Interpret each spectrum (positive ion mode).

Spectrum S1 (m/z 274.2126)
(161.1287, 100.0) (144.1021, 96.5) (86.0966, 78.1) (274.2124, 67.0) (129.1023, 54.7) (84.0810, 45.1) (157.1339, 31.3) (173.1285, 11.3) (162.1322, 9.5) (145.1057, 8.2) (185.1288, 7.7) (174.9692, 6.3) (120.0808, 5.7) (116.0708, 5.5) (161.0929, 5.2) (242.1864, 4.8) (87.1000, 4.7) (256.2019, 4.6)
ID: Assigned ions: 161.1287 C7H17N2O2+, 144.1021 C7H14NO2+, 129.1023 C6H13N2O+, 86.0966 C5H12N+. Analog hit: isoleucyl-lysine | CCC(C)C(N)C(=O)NC(CCCCN)C(=O)O | [M+H]+ | delta +14.0157 | +CH2. 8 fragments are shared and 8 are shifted. Likely C13H27N3O3, observed as [M+H]+. The link is tentative. RT 32 s.

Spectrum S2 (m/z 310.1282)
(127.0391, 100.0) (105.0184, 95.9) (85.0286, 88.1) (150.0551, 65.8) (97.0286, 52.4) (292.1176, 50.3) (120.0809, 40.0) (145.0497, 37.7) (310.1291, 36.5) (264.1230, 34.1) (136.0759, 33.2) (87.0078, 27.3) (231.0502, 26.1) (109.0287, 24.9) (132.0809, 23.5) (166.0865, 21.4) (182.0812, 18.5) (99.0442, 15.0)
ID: Main product ions: 127.0391 C6H7O3+, 105.0184 C3H5O4+. Best ion formula, uncertain: C15H20NO6+. RT 33 s.

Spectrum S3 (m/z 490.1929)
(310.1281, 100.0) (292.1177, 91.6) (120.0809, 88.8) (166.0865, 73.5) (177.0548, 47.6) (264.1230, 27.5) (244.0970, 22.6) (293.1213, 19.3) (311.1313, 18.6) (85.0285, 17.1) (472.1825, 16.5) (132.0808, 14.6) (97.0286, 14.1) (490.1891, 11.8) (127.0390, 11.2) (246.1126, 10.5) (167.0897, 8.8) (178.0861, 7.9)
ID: Peaks explained: 310.1281 C15H20NO6+, 292.1177 C15H18NO5+. C21H32NO12+; most likely C21H31NO12 as [M+H]+. No structure assigned. RT 33 s.
Candidates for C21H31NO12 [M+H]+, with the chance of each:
- O=C(O)C(Cc1ccccc1)NCC1(O)OCC(O)C(OC2OC(CO)C(O)C(O)C2O)C1O: 0.24
- O=C(O)C(Cc1ccccc1)NCC1(O)OC(CO)C(OC2OC(CO)C(O)C(O)C2O)C1O (in silico): 0.06
- not listed: 0.70

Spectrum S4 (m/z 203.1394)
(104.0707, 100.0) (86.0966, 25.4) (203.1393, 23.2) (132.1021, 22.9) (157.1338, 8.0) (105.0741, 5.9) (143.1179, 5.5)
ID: Main product ions: 157.1338 C8H17N2O+, 132.1021 C6H14NO2+, 104.0707 C4H10NO2+, 86.0966 C5H12N+. C9H19N2O3+; most likely C9H18N2O3 as [M+H]+. No structure assigned. RT 33 s.

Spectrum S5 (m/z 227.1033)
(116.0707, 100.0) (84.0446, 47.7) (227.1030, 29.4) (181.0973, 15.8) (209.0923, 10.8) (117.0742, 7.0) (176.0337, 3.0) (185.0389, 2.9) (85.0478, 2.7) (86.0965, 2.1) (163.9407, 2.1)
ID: [M+H]+, C10H14N2O4, O=C1CCC(C(=O)N2CCCC2C(=O)O)N1, PyroGlu-Pro [level 2]. RT 35 s.

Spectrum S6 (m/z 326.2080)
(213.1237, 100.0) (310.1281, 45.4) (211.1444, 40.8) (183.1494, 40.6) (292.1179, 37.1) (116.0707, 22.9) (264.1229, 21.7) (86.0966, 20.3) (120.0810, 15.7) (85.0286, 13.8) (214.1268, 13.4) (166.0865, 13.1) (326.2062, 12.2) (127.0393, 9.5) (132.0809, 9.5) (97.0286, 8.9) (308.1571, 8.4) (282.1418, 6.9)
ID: Fragments: 213.1237 C10H17N2O3+, 211.1444 C11H19N2O2+. C16H28N3O4+; most likely C16H27N3O4 as [M+H]+. No structure assigned. RT 37 s.
Candidates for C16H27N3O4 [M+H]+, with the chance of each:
- Ile-Pro-Pro, CCC(C)C(N)C(=O)N1CCCC1C(=O)N1CCCC1C(=O)O: 0.23
- Leu-Pro-Pro, CC(C)CC(N)C(=O)N1CCCC1C(=O)N1CCCC1C(=O)O: 0.21
- not listed: 0.56

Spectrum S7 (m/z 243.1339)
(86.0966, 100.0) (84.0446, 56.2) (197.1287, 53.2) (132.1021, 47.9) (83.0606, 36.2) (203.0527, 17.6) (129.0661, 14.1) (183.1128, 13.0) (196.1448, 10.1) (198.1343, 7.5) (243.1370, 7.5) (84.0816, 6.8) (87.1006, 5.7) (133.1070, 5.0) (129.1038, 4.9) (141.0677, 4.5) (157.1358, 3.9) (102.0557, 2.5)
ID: Fragments: 197.1287 C10H17N2O2+, 86.0966 C5H12N+, 84.0446 C4H6NO+. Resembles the [M+H]+ spectrum of Pyroglutamylvaline (CC(C)C(NC(=O)C1CCC(=O)N1)C(=O)O, m/z 229.1183); the precursor differs by +CH2. 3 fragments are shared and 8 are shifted. Ion C11H19N2O4+, neutral C11H18N2O4. The link is tentative. RT 37 s.

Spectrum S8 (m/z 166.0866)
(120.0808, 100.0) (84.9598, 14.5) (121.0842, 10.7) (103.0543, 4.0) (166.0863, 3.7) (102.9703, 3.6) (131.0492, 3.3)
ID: The precursor loses CH2O2 (formic acid (or H2O + CO)) to 120.0808. Diagnostic: 120.0808 phenylalanine immonium. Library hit: Phenylalanine; C9H11NO2; [M+H]+; NC(Cc1ccccc1)C(=O)O. May be an in-source fragment of S3. RT 37 s.

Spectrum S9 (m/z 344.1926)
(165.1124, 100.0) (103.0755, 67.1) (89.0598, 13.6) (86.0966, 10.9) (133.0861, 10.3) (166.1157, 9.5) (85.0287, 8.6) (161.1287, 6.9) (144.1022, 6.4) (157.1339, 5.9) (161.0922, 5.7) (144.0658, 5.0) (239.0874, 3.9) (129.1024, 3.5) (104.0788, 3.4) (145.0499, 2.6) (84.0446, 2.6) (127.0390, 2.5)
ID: Assigned ions: 165.1124 C7H17O4+, 133.0861 C6H13O3+, 103.0755 C5H11O2+, 89.0598 C4H9O2+. C13H30NO9+; most likely C13H26O9 as [M+NH4]+. No structure assigned. Likely class: Organooxygen compounds. RT 37 s.
Candidates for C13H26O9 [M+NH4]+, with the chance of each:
- COCCOCCOCCOC1OC(CO)C(O)C(O)C1O (in silico): 0.20
- not listed: 0.80

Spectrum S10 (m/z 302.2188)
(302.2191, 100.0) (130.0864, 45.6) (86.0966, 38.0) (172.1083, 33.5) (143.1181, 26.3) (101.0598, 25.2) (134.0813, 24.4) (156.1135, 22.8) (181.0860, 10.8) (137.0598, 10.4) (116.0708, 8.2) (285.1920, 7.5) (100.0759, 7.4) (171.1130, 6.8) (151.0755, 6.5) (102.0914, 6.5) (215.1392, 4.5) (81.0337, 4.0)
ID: Main product ions: 172.1083 C7H14N3O2+, 143.1181 C7H15N2O+, 130.0864 C6H12NO2+, 86.0966 C5H12N+. C13H28N5O3+; most likely C13H27N5O3 as [M+H]+. No structure assigned. RT 38 s.

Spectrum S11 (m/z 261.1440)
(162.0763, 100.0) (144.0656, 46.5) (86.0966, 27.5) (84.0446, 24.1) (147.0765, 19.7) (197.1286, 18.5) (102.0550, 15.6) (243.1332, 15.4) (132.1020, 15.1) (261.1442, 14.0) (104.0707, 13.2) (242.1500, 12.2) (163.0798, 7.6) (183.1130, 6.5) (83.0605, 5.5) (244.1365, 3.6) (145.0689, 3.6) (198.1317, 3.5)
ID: Peaks explained: 162.0763 C6H12NO4+, 144.0656 C6H10NO3+, 86.0966 C5H12N+. Best ion formula, uncertain: C11H21N2O5+. RT 40 s.

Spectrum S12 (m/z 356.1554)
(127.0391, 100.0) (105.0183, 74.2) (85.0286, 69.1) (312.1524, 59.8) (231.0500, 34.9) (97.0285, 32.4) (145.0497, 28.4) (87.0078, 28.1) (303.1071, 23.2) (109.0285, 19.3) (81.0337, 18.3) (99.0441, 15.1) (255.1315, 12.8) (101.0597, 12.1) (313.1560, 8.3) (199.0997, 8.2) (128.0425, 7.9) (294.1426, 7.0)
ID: Assigned ions: 127.0391 C6H7O3+, 105.0183 C3H5O4+, 85.0286 C4H5O2+. C13H26NO10+; most likely C13H22O10 as [M+NH4]+. No structure assigned. RT 41 s.

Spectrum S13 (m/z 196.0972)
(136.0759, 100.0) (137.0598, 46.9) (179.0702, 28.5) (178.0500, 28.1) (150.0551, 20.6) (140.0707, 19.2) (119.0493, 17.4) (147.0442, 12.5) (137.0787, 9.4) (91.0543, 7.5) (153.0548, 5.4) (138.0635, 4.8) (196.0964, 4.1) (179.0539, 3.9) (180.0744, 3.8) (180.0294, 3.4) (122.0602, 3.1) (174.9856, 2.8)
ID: Main product ions: 179.0702 C10H11O3+, 137.0598 C8H9O2+, 136.0759 C8H10NO+. Level 3: C10H13NO3 | [M+H]+ | Tyrosine methyl ester or isomer | COC(=O)C(N)Cc1ccc(O)cc1. RT 42 s.

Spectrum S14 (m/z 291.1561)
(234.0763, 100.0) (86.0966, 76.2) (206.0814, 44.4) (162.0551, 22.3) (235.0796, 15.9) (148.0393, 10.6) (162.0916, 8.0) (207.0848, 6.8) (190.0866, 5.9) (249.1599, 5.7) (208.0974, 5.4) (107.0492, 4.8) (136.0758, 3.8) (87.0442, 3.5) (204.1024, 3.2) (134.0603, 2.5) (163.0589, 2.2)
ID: No confident match or formula. RT 46 s.

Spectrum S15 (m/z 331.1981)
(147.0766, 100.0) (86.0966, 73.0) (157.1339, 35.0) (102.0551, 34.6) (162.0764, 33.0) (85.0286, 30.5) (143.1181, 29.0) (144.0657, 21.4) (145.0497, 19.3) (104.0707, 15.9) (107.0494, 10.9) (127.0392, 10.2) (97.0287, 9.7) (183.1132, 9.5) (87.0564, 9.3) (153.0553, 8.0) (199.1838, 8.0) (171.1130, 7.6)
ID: Fragments: 147.0766 C5H11N2O3+, 86.0966 C5H12N+. C14H27N4O5+; most likely C14H26N4O5 as [M+H]+. No structure assigned. RT 48 s.

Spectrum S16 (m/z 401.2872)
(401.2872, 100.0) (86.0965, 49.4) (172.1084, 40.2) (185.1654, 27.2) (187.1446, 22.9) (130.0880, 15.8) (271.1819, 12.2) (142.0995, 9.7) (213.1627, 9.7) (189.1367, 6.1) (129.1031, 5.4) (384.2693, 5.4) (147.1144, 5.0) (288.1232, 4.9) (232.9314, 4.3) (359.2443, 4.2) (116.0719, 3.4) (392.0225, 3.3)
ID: Main product ions: 187.1446 C9H19N2O2+, 185.1654 C10H21N2O+, 172.1084 C7H14N3O2+, 129.1031 C6H13N2O+, 86.0965 C5H12N+. C18H37N6O4+; most likely C18H36N6O4 as [M+H]+. No structure assigned. RT 49 s.

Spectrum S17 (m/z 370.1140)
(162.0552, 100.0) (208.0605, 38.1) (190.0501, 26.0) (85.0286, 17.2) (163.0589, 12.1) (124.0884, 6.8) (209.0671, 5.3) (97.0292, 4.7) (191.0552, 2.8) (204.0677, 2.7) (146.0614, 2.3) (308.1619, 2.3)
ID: Fragments: 208.0605 C10H10NO4+, 190.0501 C10H8NO3+, 162.0552 C9H8NO2+, 85.0286 C4H5O2+. C16H20NO9+; most likely C16H19NO9 as [M+H]+. No structure assigned. RT 54 s.
Candidates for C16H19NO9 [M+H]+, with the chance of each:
- 7-hydroxy-2-oxindole-3-acetic acid beta-glucoside, O=C(O)CC1C(=O)Nc2c(OC3OC(CO)C(O)C(O)C3O)cccc21: 0.15
- not listed: 0.85

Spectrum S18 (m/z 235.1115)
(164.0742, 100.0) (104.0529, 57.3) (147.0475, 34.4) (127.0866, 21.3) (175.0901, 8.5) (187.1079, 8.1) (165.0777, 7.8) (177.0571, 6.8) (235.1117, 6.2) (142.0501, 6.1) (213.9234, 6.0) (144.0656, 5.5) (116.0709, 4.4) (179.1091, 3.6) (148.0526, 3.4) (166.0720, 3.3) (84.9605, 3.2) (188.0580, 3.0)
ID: Fragment formulas: 164.0742 C6H14NO2S+, 147.0475 C6H11O2S+, 127.0866 C6H11N2O+, 104.0529 C4H10NS+. C9H19N2O3S+; most likely C9H18N2O3S as [M+H]+. No structure assigned. RT 55 s.

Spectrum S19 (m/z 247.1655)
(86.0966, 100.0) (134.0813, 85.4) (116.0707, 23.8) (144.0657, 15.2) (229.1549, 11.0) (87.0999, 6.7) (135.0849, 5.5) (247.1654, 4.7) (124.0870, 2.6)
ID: Main product ions: 134.0813 C5H12NO3+, 116.0707 C5H10NO2+, 86.0966 C5H12N+. C11H23N2O4+; most likely C11H22N2O4 as [M+H]+. No structure assigned. Likely class: Carboxylic acids and derivatives. RT 59 s.
Candidates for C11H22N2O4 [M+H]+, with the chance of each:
- CCC(C)C(N)C(=O)NC(C(=O)OC)C(C)O (in silico): 0.10
- not listed: 0.90

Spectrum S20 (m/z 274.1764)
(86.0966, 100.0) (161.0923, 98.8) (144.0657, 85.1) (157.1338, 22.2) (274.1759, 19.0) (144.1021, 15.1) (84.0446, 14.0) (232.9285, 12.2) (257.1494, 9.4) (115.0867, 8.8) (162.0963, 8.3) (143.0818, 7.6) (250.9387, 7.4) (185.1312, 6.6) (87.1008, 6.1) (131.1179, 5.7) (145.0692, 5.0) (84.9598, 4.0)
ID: Fragments: 161.0923 C6H13N2O3+, 157.1338 C8H17N2O+, 144.0657 C6H10NO3+, 86.0966 C5H12N+. Ion formula C12H24N3O4+; adduct and structure open. RT 60 s.

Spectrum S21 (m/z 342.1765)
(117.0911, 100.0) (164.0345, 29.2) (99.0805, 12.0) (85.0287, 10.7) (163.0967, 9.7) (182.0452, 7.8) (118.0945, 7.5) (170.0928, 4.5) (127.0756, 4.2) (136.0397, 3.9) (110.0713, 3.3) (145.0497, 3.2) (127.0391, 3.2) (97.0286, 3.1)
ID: Fragment formulas: 164.0345 C8H6NO3+, 117.0911 C6H13O2+, 99.0805 C6H11O+, 85.0287 C4H5O2+. Ion formula C13H28NO9+; adduct and structure open. RT 65 s.

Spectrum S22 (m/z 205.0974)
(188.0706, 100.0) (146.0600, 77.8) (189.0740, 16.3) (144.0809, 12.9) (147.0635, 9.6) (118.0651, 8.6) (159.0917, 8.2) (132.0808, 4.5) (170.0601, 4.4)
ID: Main product ions: 188.0706 C11H10NO2+, 146.0600 C9H8NO+, 144.0809 C10H10N+. Neutral formula C11H12N2O2 ([M+H]+); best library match Tryptophan, SMILES c12ccccc1c(CC(N)C(=O)O)c[nH]2. Could also be O=C(O)CNCc1c[nH]c2ccccc12. RT 68 s.

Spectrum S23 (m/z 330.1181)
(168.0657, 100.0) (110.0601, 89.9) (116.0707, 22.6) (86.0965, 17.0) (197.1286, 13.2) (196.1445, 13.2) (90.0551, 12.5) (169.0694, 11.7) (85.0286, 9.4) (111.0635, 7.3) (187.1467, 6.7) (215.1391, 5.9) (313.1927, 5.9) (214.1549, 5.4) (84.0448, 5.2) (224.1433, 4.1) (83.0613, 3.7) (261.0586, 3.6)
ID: Fragments: 168.0657 C8H10NO3+, 116.0707 C5H10NO2+, 110.0601 C6H8NO+, 90.0551 C3H8NO2+, 86.0965 C5H12N+, 85.0286 C4H5O2+. C14H20NO8+; most likely C14H19NO8 as [M+H]+. No structure assigned. RT 68 s.
Candidates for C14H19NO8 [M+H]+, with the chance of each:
- O=C(CO)Nc1ccccc1OC1OC(CO)C(O)C(O)C1O (in silico): 0.17
- O=C(CO)Nc1ccc(OC2OC(CO)C(O)C(O)C2O)cc1 (in silico): 0.03
- not listed: 0.80

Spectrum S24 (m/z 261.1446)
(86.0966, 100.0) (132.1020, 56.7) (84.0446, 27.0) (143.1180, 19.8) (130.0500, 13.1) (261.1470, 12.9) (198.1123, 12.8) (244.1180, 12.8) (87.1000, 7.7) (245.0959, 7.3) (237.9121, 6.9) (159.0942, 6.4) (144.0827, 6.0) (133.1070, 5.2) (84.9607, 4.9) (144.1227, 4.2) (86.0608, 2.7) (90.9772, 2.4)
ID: Main product ions: 143.1180 C7H15N2O+, 132.1020 C6H14NO2+, 86.0966 C5H12N+, 84.0446 C4H6NO+. C11H21N2O5+; most likely C11H20N2O5 as [M+H]+. No structure assigned. RT 69 s.
Candidates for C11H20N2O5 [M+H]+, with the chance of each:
- gamma-Glutamylleucine, CC(C)CC(NC(=O)CCC(N)C(=O)O)C(=O)O: 0.19
- gamma-Glu-Ile, CCC(C)C(NC(=O)CCC(N)C(=O)O)C(=O)O: 0.11
- Glu-Leu, CC(C)CC(NC(=O)C(N)CCC(=O)O)C(=O)O: 0.09
- not listed: 0.61

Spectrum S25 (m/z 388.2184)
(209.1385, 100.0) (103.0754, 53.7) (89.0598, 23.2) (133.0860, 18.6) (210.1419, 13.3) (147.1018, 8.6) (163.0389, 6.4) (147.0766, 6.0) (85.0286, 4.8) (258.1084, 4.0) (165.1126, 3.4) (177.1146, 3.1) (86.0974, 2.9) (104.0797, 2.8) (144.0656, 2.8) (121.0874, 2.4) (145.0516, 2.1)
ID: Main product ions: 209.1385 C9H21O5+, 163.0389 C9H7O3+, 147.1018 C7H15O3+, 133.0860 C6H13O3+, 103.0754 C5H11O2+, 89.0598 C4H9O2+. C15H34NO10+; most likely C15H30O10 as [M+NH4]+. No structure assigned. Likely class: Organooxygen compounds. RT 72 s.
Candidates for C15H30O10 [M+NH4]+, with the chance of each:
- COCCOCCOCCOCCOC1OC(CO)C(O)C(O)C1O (in silico): 0.22
- not listed: 0.78

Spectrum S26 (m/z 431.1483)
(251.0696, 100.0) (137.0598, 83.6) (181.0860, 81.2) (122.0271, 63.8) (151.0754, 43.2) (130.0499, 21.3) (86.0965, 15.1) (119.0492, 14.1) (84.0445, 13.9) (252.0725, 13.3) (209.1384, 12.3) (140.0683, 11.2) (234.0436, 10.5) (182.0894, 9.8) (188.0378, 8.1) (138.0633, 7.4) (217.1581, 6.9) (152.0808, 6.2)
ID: Fragment formulas: 181.0860 C10H13O3+, 151.0754 C9H11O2+, 137.0598 C8H9O2+, 130.0499 C5H8NO3+, 122.0271 C3H8NO2S+, 86.0965 C5H12N+. C18H27N2O8S+; most likely C18H26N2O8S as [M+H]+. No structure assigned. RT 73 s.
Candidates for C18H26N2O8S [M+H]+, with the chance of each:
- COc1cc(C(CCO)SCC(NC(=O)CCC(N)C(=O)O)C(=O)O)ccc1O (in silico): 0.11
- not listed: 0.89

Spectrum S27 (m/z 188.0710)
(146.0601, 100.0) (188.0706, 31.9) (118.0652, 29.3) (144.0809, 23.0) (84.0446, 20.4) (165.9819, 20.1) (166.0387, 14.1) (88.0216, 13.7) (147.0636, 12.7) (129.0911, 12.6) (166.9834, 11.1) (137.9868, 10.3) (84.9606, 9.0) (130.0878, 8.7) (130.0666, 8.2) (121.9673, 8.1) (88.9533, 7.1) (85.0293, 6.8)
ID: Fragment formulas: 146.0601 C9H8NO+, 144.0809 C10H10N+, 118.0652 C8H8N+, 85.0293 C4H5O2+, 84.0446 C4H6NO+. Ion formula C11H10NO2+; adduct and structure open. May be an in-source fragment. RT 74 s.

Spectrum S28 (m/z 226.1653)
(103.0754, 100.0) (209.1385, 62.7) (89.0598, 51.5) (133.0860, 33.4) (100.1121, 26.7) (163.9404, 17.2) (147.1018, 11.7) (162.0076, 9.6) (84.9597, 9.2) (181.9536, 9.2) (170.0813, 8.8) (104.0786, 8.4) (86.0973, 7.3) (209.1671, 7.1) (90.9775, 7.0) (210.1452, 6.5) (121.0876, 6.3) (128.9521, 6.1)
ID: Main product ions: 209.1385 C9H21O5+, 103.0754 C5H11O2+. Ion formula C9H24NO5+; adduct and structure open. Likely class: Organooxygen compounds. RT 75 s.

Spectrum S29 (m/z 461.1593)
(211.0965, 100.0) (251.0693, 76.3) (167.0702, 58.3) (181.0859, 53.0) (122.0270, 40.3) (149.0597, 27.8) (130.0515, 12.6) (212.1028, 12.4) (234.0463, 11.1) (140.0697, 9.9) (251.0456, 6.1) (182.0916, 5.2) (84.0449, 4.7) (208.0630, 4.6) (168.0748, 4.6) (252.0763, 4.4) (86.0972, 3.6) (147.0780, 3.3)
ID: Fragments: 211.0965 C11H15O4+, 181.0859 C10H13O3+, 167.0702 C9H11O3+, 122.0270 C3H8NO2S+. C19H29N2O9S+; most likely C19H28N2O9S as [M+H]+. No structure assigned. RT 77 s.
Candidates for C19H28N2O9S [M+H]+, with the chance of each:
- COc1cc(C(CCO)SCC(NC(=O)CCC(N)C(=O)O)C(=O)O)cc(OC)c1O (in silico): 0.16
- not listed: 0.84

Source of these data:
Species: Zea mays
Acquired on: Q-Exactive
Preparation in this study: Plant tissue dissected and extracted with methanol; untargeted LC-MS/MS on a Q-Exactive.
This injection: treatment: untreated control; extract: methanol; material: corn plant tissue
Dataset: Corn-Bacillus Interaction V
Repository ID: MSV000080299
